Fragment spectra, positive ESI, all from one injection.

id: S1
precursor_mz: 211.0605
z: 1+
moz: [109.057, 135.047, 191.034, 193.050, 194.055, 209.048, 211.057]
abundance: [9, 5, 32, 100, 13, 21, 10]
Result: Likely formula C10H10O5 ([M+H]+, ion C10H11O5+). Estimated probability 0.95. Observed at 15.4 min.
Peak assignments: 193.050: C10H9O4+

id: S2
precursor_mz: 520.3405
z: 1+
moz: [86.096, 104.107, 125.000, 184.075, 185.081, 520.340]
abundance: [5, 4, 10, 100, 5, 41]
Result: [M+H]+ of LPC 18:2, C26H50NO7P (rule-based lipid annotation). Observed at 17.4 min.
Peak assignments: 86.096: C5H12N+; 104.107: C5H14NO+; 125.000: C2H6O4P+; 185.081: C9H13O4+; 520.340: precursor

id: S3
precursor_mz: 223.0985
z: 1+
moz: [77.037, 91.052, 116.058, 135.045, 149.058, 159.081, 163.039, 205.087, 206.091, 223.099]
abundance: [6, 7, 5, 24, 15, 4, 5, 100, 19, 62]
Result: Likely formula C12H14O4 ([M+H]+, ion C12H15O4+). Estimated probability 0.97. Observed at 15.6 min.
Peak assignments: 135.045: C8H7O2+; 159.081: C11H11O+; 163.039: C9H7O3+; 205.087: C12H13O3+; 223.099: precursor

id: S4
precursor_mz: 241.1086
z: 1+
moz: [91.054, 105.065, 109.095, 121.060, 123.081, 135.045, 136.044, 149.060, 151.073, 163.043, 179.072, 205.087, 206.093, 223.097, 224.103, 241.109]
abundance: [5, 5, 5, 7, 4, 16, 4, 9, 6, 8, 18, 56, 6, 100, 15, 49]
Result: Level 4: C12H16O5 | [M+H]+. Observed at 13.2 min.
Peak assignments: 91.054: C7H7+; 123.081: C8H11O+; 135.045: C8H7O2+; 149.060: C9H9O2+; 179.072: C10H11O3+; 205.087: C12H13O3+; 223.097: C12H15O4+; 241.109: precursor

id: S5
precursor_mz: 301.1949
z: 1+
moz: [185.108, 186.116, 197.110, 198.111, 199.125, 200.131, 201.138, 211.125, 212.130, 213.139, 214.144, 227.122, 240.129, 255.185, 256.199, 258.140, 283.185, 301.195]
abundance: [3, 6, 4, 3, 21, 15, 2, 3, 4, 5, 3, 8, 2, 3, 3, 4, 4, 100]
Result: Likely formula C18H24N2O2 ([M+H]+, ion C18H25N2O2+). Estimated probability 0.97. Observed at 17.4 min.
Peak assignments: 185.108: C12H13N2+; 199.125: C13H15N2+; 201.138: C13H17N2+; 211.125: C14H15N2+; 213.139: C14H17N2+; 255.185: C17H23N2+; 301.195: precursor

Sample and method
Listed for the study as a whole: Eurotium cristatum, Cladosporium tenuissimum, Penicillium sp., Penicillium oxalicum
Medium: tea-based medium
Treatment: EGCG bioconversion by fungus
Data set: 15 fungal isolates bioconversion EGCG
